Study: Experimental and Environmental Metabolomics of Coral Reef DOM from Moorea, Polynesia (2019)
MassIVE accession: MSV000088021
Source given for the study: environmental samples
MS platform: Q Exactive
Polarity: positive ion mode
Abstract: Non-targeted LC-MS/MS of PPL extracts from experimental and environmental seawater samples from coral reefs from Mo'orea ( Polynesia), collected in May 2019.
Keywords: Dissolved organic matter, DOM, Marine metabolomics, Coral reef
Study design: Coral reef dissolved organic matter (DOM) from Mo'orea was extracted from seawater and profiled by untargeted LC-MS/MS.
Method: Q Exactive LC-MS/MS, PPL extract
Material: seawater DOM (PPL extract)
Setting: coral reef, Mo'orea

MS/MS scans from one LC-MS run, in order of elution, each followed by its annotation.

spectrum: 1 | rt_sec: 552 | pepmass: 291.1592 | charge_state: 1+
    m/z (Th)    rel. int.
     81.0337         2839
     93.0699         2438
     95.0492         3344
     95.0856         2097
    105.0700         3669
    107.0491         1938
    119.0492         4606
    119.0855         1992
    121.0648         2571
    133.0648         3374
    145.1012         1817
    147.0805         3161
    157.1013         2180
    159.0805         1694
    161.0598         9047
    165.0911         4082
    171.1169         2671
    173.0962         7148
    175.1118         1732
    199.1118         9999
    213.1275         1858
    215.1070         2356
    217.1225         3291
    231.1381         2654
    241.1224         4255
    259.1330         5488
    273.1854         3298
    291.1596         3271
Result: The ion is C17H23O4+.
Assigned peaks: m/z 291.1596 precursor; m/z 259.1330 C16H19O3+; m/z 241.1224 C16H17O2+; m/z 231.1381 C15H19O2+; m/z 217.1225 C14H17O2+; m/z 215.1070 C14H15O2+; m/z 213.1275 C15H17O+; m/z 199.1118 C14H15O+; m/z 175.1118 C12H15O+; m/z 173.0962 C12H13O+; m/z 171.1169 C13H15+; m/z 165.0911 C10H13O2+; m/z 161.0598 C10H9O2+; m/z 159.0805 C11H11O+; m/z 157.1013 C12H13+; m/z 147.0805 C10H11O+; m/z 145.1012 C11H13+; m/z 133.0648 C9H9O+; m/z 121.0648 C8H9O+; m/z 119.0855 C9H11+; m/z 119.0492 C8H7O+; m/z 107.0491 C7H7O+; m/z 105.0700 C8H9+; m/z 95.0856 C7H11+; m/z 95.0492 C6H7O+; m/z 93.0699 C7H9+; m/z 81.0337 C5H5O+

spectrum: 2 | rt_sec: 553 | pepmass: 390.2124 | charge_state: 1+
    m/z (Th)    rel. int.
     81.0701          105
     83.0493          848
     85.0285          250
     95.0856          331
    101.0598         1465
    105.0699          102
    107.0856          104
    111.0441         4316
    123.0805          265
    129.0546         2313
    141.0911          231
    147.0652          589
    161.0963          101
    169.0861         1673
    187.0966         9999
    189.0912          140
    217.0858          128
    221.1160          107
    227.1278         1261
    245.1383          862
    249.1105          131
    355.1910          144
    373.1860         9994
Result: The ion is C18H32NO8+. Class: Carboxylic acids and derivatives.
Assigned peaks: m/z 373.1860 C18H29O8+; m/z 245.1383 C12H21O5+; m/z 227.1278 C12H19O4+; m/z 187.0966 C9H15O4+; m/z 169.0861 C9H13O3+; m/z 147.0652 C6H11O4+; m/z 129.0546 C6H9O3+; m/z 111.0441 C6H7O2+; m/z 101.0598 C5H9O2+; m/z 83.0493 C5H7O+

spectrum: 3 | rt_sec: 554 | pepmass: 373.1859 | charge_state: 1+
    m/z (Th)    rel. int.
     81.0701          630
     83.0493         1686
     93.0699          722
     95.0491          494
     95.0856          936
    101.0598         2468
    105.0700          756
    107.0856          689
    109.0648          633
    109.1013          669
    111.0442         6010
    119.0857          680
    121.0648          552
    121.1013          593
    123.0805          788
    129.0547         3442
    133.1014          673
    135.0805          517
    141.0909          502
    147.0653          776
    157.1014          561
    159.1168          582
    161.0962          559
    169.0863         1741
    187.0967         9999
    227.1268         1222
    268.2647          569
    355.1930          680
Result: The ion is C18H29O8+.
Assigned peaks: m/z 187.0967 C9H15O4+; m/z 169.0863 C9H13O3+; m/z 161.0962 C11H13O+; m/z 159.1168 C12H15+; m/z 157.1014 C12H13+; m/z 147.0653 C6H11O4+; m/z 141.0909 C8H13O2+; m/z 135.0805 C9H11O+; m/z 133.1014 C10H13+; m/z 129.0547 C6H9O3+; m/z 123.0805 C8H11O+; m/z 121.1013 C9H13+; m/z 121.0648 C8H9O+; m/z 119.0857 C9H11+; m/z 111.0442 C6H7O2+; m/z 109.1013 C8H13+; m/z 109.0648 C7H9O+; m/z 107.0856 C8H11+; m/z 105.0700 C8H9+; m/z 101.0598 C5H9O2+; m/z 95.0856 C7H11+; m/z 95.0491 C6H7O+; m/z 93.0699 C7H9+; m/z 83.0493 C5H7O+; m/z 81.0701 C6H9+

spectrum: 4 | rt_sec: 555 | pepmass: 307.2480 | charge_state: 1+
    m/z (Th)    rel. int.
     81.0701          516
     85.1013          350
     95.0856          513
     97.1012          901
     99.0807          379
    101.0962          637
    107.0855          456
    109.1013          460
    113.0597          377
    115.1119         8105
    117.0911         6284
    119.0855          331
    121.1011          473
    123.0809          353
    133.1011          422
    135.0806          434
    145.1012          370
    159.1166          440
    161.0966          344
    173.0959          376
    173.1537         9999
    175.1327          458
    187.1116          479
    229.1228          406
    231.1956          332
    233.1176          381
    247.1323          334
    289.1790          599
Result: Ion C16H35O5+, likely [M+H]+ of C16H34O5; structure open. Class: Organooxygen compounds.
Assigned peaks: m/z 175.1327 C9H19O3+; m/z 173.1537 C10H21O2+; m/z 159.1166 C12H15+; m/z 135.0806 C9H11O+; m/z 133.1011 C10H13+; m/z 121.1011 C9H13+; m/z 117.0911 C6H13O2+; m/z 115.1119 C7H15O+; m/z 109.1013 C8H13+; m/z 107.0855 C8H11+; m/z 101.0962 C6H13O+; m/z 97.1012 C7H13+; m/z 95.0856 C7H11+; m/z 81.0701 C6H9+

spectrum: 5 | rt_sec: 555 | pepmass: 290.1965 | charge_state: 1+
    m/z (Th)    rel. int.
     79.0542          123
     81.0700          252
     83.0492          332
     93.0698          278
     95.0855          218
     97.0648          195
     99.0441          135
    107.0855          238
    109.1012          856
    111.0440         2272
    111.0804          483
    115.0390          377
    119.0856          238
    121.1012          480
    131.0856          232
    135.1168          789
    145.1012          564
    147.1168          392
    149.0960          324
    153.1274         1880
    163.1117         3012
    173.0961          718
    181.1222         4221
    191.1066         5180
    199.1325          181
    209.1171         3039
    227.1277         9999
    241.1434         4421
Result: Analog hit: 4-Oxododecanedioic acid | O=C(O)CCCCCCCC(=O)CCC(=O)O | [M+NH4]+ | delta +28.0313 | +C2H4. So [M+NH4]+ of C14H24O5. The link is tentative.
Assigned peaks: m/z 227.1277 C12H19O4+; m/z 209.1171 C12H17O3+; m/z 191.1066 C12H15O2+; m/z 181.1222 C11H17O2+; m/z 173.0961 C12H13O+; m/z 163.1117 C11H15O+; m/z 153.1274 C10H17O+; m/z 149.0960 C10H13O+; m/z 147.1168 C11H15+; m/z 145.1012 C11H13+; m/z 135.1168 C10H15+; m/z 121.1012 C9H13+; m/z 119.0856 C9H11+; m/z 111.0804 C7H11O+; m/z 111.0440 C6H7O2+; m/z 109.1012 C8H13+; m/z 107.0855 C8H11+; m/z 99.0441 C5H7O2+; m/z 97.0648 C6H9O+; m/z 95.0855 C7H11+; m/z 93.0698 C7H9+; m/z 83.0492 C5H7O+; m/z 79.0542 C6H7+

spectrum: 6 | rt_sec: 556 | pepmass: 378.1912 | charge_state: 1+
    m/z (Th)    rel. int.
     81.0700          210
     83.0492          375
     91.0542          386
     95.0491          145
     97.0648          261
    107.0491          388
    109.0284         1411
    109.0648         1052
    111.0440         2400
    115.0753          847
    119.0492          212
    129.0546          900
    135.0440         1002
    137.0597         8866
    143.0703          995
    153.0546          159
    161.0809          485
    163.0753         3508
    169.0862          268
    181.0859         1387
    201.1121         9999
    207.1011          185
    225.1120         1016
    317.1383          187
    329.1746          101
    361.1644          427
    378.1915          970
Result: The ion is C20H28NO6+. Class: Organooxygen compounds.
Assigned peaks: m/z 378.1915 precursor; m/z 361.1644 C20H25O6+; m/z 225.1120 C12H17O4+; m/z 201.1121 C10H17O4+; m/z 181.0859 C10H13O3+; m/z 163.0753 C10H11O2+; m/z 161.0809 C7H13O4+; m/z 143.0703 C7H11O3+; m/z 137.0597 C8H9O2+; m/z 135.0440 C8H7O2+; m/z 129.0546 C6H9O3+; m/z 115.0753 C6H11O2+; m/z 111.0440 C6H7O2+; m/z 109.0648 C7H9O+; m/z 109.0284 C6H5O2+

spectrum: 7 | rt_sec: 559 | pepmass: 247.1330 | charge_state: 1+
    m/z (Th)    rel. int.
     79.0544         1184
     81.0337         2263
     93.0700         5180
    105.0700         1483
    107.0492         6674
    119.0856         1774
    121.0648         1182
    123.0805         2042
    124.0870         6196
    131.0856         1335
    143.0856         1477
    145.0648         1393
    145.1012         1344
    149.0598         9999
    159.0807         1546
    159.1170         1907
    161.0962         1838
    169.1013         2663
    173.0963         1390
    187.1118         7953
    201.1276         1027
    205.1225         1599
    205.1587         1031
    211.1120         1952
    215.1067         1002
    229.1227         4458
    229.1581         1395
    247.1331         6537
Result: The ion is C15H19O3+.
Assigned peaks: m/z 247.1331 precursor; m/z 229.1227 C15H17O2+; m/z 215.1067 C14H15O2+; m/z 211.1120 C15H15O+; m/z 205.1225 C13H17O2+; m/z 201.1276 C14H17O+; m/z 187.1118 C13H15O+; m/z 173.0963 C12H13O+; m/z 169.1013 C13H13+; m/z 161.0962 C11H13O+; m/z 159.1170 C12H15+; m/z 159.0807 C11H11O+; m/z 149.0598 C9H9O2+; m/z 145.1012 C11H13+; m/z 145.0648 C10H9O+; m/z 143.0856 C11H11+; m/z 131.0856 C10H11+; m/z 123.0805 C8H11O+; m/z 121.0648 C8H9O+; m/z 119.0856 C9H11+; m/z 107.0492 C7H7O+; m/z 105.0700 C8H9+; m/z 93.0700 C7H9+; m/z 81.0337 C5H5O+; m/z 79.0544 C6H7+

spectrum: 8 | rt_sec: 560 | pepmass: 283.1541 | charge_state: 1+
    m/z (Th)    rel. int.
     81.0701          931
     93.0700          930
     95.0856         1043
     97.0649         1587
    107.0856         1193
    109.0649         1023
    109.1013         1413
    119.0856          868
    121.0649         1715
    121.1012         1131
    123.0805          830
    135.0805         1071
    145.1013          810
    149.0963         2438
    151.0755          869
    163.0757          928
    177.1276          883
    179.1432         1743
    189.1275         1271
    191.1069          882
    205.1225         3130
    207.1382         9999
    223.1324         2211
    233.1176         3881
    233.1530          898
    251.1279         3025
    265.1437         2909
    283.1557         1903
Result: The ion is C15H23O5+.
Assigned peaks: m/z 283.1557 precursor; m/z 265.1437 C15H21O4+; m/z 251.1279 C14H19O4+; m/z 233.1176 C14H17O3+; m/z 223.1324 C13H19O3+; m/z 207.1382 C13H19O2+; m/z 205.1225 C13H17O2+; m/z 191.1069 C12H15O2+; m/z 189.1275 C13H17O+; m/z 179.1432 C12H19O+; m/z 177.1276 C12H17O+; m/z 163.0757 C10H11O2+; m/z 151.0755 C9H11O2+; m/z 149.0963 C10H13O+; m/z 145.1013 C11H13+; m/z 135.0805 C9H11O+; m/z 123.0805 C8H11O+; m/z 121.1012 C9H13+; m/z 121.0649 C8H9O+; m/z 119.0856 C9H11+; m/z 109.1013 C8H13+; m/z 109.0649 C7H9O+; m/z 107.0856 C8H11+; m/z 97.0649 C6H9O+; m/z 95.0856 C7H11+; m/z 93.0700 C7H9+; m/z 81.0701 C6H9+
